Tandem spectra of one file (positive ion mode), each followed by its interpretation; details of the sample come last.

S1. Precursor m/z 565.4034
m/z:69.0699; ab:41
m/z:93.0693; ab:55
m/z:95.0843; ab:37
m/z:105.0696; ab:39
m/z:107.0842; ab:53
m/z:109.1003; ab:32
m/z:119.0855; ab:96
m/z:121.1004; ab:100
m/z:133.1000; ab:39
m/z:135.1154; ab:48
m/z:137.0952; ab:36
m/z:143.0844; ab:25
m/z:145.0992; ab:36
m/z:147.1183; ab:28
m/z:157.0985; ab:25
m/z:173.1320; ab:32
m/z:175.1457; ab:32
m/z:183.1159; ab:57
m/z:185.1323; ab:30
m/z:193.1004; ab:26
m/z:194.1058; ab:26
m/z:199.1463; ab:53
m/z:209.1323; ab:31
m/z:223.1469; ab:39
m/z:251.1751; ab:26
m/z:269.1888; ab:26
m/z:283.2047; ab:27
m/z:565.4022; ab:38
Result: Ion formula C40H53O2+; adduct and structure open. (p = 0.90). Retention 7.1 min.
Peak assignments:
  69.0699 C5H9+
  93.0693 C7H9+
  105.0696 C8H9+
  109.1003 C8H13+
  119.0855 C9H11+
  121.1004 C9H13+
  137.0952 C9H13O+
  173.1320 C13H17+
  183.1159 C14H15+
  185.1323 C14H17+
  193.1004 C15H13+
  209.1323 C16H17+
  223.1469 C17H19+
  269.1888 C19H25O+
  283.2047 C20H27O+
  565.4022 C40H53O2+ (precursor)

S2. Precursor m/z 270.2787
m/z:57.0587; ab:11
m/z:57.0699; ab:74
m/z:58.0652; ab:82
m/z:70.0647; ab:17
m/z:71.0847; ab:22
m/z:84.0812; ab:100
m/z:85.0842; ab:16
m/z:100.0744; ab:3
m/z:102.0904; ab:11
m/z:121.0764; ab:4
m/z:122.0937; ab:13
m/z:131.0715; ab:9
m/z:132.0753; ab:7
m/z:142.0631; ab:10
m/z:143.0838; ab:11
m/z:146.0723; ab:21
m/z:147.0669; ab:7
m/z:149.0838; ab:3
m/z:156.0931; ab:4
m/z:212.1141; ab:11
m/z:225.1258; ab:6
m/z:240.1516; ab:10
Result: Ion formula C17H36NO+; adduct and structure open. (p = 1.00). Retention 6.8 min.
Peak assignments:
  57.0699 C4H9+
  58.0652 C3H8N+
  70.0647 C4H8N+
  71.0847 C5H11+
  84.0812 C5H10N+
  102.0904 C5H12NO+

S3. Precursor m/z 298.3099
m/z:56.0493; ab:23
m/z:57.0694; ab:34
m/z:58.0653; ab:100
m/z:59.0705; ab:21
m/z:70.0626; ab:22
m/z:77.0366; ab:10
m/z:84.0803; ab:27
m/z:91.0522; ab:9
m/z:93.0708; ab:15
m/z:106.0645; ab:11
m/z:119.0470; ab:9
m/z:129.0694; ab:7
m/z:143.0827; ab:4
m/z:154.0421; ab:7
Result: Ion formula C19H40NO+; adduct and structure open. (p = 0.99). Retention 6.9 min.
Ranked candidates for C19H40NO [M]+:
  13% dimethyl-(oxiran-2-ylmethyl)-tetradecylazanium, CCCCCCCCCCCCCC[N+](C)(C)CC1CO1
  87% other
Peak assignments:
  56.0493 C3H6N+
  57.0694 C4H9+
  58.0653 C3H8N+
  84.0803 C5H10N+
  93.0708 C7H9+

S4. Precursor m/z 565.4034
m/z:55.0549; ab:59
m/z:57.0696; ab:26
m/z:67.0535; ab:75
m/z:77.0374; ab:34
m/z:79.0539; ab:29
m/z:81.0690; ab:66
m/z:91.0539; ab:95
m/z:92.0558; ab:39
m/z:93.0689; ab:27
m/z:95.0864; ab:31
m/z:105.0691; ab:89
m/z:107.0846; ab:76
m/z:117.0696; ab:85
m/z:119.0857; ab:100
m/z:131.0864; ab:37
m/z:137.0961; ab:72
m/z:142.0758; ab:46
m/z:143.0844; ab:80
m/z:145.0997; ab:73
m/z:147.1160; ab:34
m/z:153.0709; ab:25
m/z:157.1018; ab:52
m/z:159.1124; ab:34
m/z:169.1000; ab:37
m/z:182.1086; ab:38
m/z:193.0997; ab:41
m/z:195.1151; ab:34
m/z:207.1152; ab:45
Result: Ion formula C40H53O2+; adduct and structure open. (p = 0.98). Retention 7.2 min.
Ranked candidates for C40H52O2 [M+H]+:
  24% Canthaxanthin (Euglenanone), CC(C=CC=C(C)C=CC1=C(C)C(=O)CCC1(C)C)=CC=CC=C(C)C=CC=C(C)C=CC1=C(C)C(=O)CCC1(C)C
  4% CC(C=CC=C(C)C=CC1=C(C)C(=O)C(O)=CC1(C)C)=CC=CC=C(C)C=CC=C(C)C=CC1C(C)=CCCC1(C)C
  3% e,e-carotene-3,3'-dione, CC(C=CC=C(C)C=CC1C(C)=CC(=O)CC1(C)C)=CC=CC=C(C)C=CC=C(C)C=CC1C(C)=CC(=O)CC1(C)C
  69% other
Peak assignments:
  55.0549 C4H7+
  57.0696 C4H9+
  67.0535 C5H7+
  79.0539 C6H7+
  81.0690 C6H9+
  91.0539 C7H7+
  93.0689 C7H9+
  95.0864 C7H11+
  105.0691 C8H9+
  107.0846 C8H11+
  117.0696 C9H9+
  119.0857 C9H11+
  131.0864 C10H11+
  137.0961 C9H13O+
  147.1160 C11H15+
  157.1018 C12H13+
  182.1086 C14H14+•

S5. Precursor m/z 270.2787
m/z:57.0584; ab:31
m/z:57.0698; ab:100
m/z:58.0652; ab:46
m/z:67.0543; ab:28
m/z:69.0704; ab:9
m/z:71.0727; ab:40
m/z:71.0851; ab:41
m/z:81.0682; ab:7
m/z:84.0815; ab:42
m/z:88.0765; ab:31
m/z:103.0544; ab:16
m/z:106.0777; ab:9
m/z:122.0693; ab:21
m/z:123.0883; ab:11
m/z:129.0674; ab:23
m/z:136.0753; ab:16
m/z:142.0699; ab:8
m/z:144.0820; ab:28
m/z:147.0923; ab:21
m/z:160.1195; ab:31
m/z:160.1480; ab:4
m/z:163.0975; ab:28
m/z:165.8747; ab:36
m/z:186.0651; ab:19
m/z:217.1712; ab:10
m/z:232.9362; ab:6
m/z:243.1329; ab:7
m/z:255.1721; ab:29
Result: C17H36NO+; most likely C17H35NO as [M+H]+. No structure assigned. (p = 0.95). Retention 7.3 min.
Ranked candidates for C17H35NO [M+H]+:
  20% 4-tridecylmorpholine, CCCCCCCCCCCCCN1CCOCC1
  4% 4-(11-methyldodecyl)morpholine, CC(C)CCCCCCCCCCN1CCOCC1
  3% 4-(10-methyldodecyl)morpholine, CCC(C)CCCCCCCCCN1CCOCC1
  73% other
Peak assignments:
  57.0698 C4H9+
  58.0652 C3H8N+
  67.0543 C5H7+
  69.0704 C5H9+
  71.0851 C5H11+
  84.0815 C5H10N+
  88.0765 C4H10NO+

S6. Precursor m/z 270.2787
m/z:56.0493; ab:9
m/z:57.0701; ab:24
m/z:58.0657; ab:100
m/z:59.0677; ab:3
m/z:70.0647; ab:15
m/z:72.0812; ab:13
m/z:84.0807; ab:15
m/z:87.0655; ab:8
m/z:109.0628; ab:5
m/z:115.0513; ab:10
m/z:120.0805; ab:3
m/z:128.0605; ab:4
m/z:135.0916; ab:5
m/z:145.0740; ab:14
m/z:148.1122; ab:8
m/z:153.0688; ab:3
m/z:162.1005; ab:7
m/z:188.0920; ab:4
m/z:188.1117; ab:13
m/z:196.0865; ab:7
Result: Ion formula C17H36NO+; adduct and structure open. (p = 1.00). Retention 7.0 min.
Peak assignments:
  56.0493 C3H6N+
  57.0701 C4H9+
  58.0657 C3H8N+
  70.0647 C4H8N+
  72.0812 C4H10N+
  84.0807 C5H10N+

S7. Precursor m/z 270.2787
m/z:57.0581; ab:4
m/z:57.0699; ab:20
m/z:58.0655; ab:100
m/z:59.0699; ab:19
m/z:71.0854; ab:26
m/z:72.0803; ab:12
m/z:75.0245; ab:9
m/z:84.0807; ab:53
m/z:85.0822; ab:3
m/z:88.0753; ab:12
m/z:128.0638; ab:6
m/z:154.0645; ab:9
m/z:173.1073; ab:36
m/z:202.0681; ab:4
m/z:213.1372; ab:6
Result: Ion formula C17H36NO+; adduct and structure open. (p = 1.00). Retention 7.2 min.
Peak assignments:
  57.0699 C4H9+
  58.0655 C3H8N+
  71.0854 C5H11+
  72.0803 C4H10N+
  84.0807 C5H10N+
  88.0753 C4H10NO+

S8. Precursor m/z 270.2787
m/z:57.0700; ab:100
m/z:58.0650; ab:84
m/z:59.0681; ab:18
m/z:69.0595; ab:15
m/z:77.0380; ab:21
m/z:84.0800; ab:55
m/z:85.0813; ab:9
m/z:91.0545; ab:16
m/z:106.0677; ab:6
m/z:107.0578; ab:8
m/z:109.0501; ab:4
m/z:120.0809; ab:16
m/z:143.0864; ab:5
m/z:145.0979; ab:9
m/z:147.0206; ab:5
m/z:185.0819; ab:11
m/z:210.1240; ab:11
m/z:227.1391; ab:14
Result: Ion formula C17H36NO+; adduct and structure open. (p = 1.00). Retention 7.5 min.
Peak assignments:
  57.0700 C4H9+
  58.0650 C3H8N+
  84.0800 C5H10N+

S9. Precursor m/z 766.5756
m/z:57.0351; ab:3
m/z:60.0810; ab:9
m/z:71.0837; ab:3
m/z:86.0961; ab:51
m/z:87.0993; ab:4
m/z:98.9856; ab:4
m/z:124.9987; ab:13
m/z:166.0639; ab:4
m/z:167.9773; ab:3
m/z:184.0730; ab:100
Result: ether phosphatidylcholine; PC O-36:5; C44H80NO7P; [M+H]+. Retention 6.8 min.
Peak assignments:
  60.0810 C3H10N+
  86.0961 C5H12N+
  184.0730 C5H15NO4P+

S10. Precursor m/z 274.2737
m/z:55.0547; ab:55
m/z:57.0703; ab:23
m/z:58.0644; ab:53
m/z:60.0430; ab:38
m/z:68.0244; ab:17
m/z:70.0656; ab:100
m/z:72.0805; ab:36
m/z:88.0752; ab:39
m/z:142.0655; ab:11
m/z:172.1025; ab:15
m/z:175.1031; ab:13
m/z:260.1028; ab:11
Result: C16H36NO2+; most likely C16H35NO2 as [M+H]+. No structure assigned. (p = 0.92). Retention 6.8 min.
Ranked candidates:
  30% Lauryldiethanolamine, CCCCCCCCCCCCN(CCO)CCO as [M+H]+
  14% Palmitic acid, CCCCCCCCCCCCCCCC(=O)O as [M+NH4]+
  4% 3-[decyl(3-hydroxypropyl)amino]propan-1-ol, CCCCCCCCCCN(CCCO)CCCO as [M+H]+
  52% other
Peak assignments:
  55.0547 C4H7+
  57.0703 C4H9+
  58.0644 C3H8N+
  70.0656 C4H8N+
  72.0805 C4H10N+
  88.0752 C4H10NO+

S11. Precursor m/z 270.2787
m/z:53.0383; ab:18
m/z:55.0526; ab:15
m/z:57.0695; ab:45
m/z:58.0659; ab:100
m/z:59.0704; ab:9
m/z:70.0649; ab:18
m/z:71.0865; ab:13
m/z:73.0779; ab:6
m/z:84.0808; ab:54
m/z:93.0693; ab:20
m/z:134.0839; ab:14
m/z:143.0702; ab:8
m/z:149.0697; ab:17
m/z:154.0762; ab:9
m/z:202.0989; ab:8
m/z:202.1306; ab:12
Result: Ion formula C17H36NO+; adduct and structure open. (p = 1.00). Retention 7.5 min.
Peak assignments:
  53.0383 C4H5+
  57.0695 C4H9+
  58.0659 C3H8N+
  70.0649 C4H8N+
  84.0808 C5H10N+
  93.0693 C7H9+

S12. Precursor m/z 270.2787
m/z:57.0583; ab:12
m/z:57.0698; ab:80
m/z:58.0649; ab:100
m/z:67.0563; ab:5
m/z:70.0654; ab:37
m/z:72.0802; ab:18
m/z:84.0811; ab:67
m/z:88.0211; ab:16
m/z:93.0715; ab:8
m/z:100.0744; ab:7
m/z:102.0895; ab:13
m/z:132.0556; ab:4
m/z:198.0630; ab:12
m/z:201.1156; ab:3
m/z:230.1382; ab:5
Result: Ion formula C17H36NO+; adduct and structure open. (p = 1.00). Retention 6.8 min.
Peak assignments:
  57.0698 C4H9+
  58.0649 C3H8N+
  70.0654 C4H8N+
  72.0802 C4H10N+
  84.0811 C5H10N+

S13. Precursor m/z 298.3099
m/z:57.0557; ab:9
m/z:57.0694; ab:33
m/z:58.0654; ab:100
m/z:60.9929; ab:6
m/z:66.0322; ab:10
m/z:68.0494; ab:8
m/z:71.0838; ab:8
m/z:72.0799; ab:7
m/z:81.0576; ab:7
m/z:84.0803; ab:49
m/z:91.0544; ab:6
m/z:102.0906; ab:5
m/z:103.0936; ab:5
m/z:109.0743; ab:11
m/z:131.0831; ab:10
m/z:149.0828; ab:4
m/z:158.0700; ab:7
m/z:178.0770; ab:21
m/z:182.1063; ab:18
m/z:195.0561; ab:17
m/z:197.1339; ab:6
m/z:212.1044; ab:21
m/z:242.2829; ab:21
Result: Ion formula C19H40NO+; adduct and structure open. (p = 0.91). Retention 6.8 min.
Peak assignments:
  57.0694 C4H9+
  58.0654 C3H8N+
  68.0494 C4H6N+
  72.0799 C4H10N+
  84.0803 C5H10N+
  102.0906 C5H12NO+
  242.2829 C16H36N+

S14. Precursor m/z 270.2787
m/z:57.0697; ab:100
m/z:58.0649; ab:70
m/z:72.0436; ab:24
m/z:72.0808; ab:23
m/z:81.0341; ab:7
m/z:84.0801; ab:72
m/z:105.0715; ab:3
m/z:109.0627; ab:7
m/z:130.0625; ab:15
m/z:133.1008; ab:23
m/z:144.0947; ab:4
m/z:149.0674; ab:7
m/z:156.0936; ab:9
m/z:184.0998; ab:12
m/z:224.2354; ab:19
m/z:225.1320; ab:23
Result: Ion formula C17H36NO+; adduct and structure open. (p = 0.92). Retention 7.4 min.
Ranked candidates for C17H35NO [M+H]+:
  14% Capsi-amide, CC(=O)NCCCCCCCCCCCCC(C)C
  86% other
Peak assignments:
  57.0697 C4H9+
  58.0649 C3H8N+
  72.0436 C3H6NO+
  72.0808 C4H10N+
  84.0801 C5H10N+

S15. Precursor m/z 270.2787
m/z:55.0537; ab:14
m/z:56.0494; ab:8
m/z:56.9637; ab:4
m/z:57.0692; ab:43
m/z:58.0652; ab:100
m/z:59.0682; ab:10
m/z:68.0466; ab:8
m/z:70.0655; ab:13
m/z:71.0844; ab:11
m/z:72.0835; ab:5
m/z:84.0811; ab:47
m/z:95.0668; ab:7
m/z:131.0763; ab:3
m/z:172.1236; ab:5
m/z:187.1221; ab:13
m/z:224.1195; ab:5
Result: Ion formula C17H36NO+; adduct and structure open. (p = 1.00). Retention 6.8 min.
Peak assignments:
  55.0537 C4H7+
  56.0494 C3H6N+
  57.0692 C4H9+
  58.0652 C3H8N+
  70.0655 C4H8N+
  84.0811 C5H10N+

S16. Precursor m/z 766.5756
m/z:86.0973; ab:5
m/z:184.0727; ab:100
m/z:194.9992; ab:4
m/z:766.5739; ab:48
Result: ether phosphatidylcholine; PC O-36:5; C44H80NO7P; [M+H]+. Only the total of carbons and double bonds is known. Retention 6.8 min.
Peak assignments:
  86.0973 C5H12N+
  184.0727 C5H15NO4P+
  766.5739 C44H81NO7P+ (precursor)

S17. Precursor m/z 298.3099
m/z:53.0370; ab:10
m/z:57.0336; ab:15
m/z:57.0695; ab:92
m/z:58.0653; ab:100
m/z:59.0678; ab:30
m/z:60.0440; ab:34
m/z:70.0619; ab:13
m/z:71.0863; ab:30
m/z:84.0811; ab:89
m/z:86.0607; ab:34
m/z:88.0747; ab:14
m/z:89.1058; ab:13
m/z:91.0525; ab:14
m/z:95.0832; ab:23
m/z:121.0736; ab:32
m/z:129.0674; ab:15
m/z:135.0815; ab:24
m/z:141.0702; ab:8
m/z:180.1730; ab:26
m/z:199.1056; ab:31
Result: Ion formula C19H40NO+; adduct and structure open. (p = 0.90). Retention 6.7 min.
Peak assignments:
  57.0336 C3H5O+
  57.0695 C4H9+
  58.0653 C3H8N+
  60.0440 C2H6NO+
  71.0863 C5H11+
  84.0811 C5H10N+
  86.0607 C4H8NO+
  88.0747 C4H10NO+

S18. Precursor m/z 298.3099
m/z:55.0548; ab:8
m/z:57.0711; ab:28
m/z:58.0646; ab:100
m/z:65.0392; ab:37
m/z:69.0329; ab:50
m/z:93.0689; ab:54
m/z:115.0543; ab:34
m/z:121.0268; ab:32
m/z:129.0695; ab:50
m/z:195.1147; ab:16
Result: C19H40NO+; most likely C19H39NO as [M+H]+. No structure assigned. (p = 0.73). Retention 7.0 min.
Ranked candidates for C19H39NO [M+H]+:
  39% Tridemorph, CCCCCCCCCCCCCN1CC(C)OC(C)C1
  61% other
Peak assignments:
  55.0548 C4H7+
  58.0646 C3H8N+
  65.0392 C5H5+
  69.0329 C4H5O+
  93.0689 C7H9+

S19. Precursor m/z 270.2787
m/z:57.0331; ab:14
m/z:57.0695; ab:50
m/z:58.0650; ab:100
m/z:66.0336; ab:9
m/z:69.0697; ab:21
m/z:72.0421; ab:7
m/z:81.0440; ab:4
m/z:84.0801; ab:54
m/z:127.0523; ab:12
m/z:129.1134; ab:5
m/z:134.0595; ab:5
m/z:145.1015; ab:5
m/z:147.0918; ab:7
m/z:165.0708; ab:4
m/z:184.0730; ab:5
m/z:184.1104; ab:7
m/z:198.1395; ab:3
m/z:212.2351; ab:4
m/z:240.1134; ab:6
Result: Ion formula C17H36NO+; adduct and structure open. (p = 1.00). Retention 7.3 min.
Peak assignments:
  57.0331 C3H5O+
  57.0695 C4H9+
  58.0650 C3H8N+
  69.0697 C5H9+
  84.0801 C5H10N+

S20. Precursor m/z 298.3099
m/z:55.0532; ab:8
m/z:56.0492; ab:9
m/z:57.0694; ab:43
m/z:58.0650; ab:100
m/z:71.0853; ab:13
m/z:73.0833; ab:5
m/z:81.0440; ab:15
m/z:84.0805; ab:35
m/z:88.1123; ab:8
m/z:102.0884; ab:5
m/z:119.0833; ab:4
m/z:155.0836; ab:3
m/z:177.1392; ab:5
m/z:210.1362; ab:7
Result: Ion formula C19H40NO+; adduct and structure open. (p = 0.99). Retention 7.1 min.
Ranked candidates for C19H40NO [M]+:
  13% dimethyl-(oxiran-2-ylmethyl)-tetradecylazanium, CCCCCCCCCCCCCC[N+](C)(C)CC1CO1
  87% other
Peak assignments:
  56.0492 C3H6N+
  57.0694 C4H9+
  58.0650 C3H8N+
  71.0853 C5H11+
  84.0805 C5H10N+
  88.1123 C5H14N+

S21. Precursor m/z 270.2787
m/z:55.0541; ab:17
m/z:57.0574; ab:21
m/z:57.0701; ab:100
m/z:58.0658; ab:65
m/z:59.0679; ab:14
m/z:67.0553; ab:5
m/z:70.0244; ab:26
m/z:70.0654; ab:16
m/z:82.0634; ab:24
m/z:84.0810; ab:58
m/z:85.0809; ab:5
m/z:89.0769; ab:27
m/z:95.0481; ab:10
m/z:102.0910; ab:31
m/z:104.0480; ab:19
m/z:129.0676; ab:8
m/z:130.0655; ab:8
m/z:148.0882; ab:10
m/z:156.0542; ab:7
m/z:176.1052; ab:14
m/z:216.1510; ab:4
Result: C17H36NO+; most likely C17H35NO as [M+H]+. No structure assigned. (p = 0.95). Retention 6.7 min.
Ranked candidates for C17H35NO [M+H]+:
  38% 4-tridecylmorpholine, CCCCCCCCCCCCCN1CCOCC1
  62% other
Peak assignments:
  55.0541 C4H7+
  57.0701 C4H9+
  58.0658 C3H8N+
  70.0654 C4H8N+
  84.0810 C5H10N+
  102.0910 C5H12NO+

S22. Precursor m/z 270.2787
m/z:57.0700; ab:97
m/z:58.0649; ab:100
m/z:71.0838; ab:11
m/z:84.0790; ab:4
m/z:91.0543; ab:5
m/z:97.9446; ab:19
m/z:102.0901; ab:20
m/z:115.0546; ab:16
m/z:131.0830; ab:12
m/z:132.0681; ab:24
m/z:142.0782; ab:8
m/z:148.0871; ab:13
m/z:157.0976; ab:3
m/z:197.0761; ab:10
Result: C17H36NO+; most likely C17H35NO as [M+H]+. No structure assigned. (p = 0.97). Retention 7.3 min.
Ranked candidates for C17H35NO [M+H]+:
  38% 4-tridecylmorpholine, CCCCCCCCCCCCCN1CCOCC1
  62% other
Peak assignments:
  57.0700 C4H9+
  58.0649 C3H8N+

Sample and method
Source: Tunicata
Mass spectrometer: 6545 Q-TOF LC/MS
Preparation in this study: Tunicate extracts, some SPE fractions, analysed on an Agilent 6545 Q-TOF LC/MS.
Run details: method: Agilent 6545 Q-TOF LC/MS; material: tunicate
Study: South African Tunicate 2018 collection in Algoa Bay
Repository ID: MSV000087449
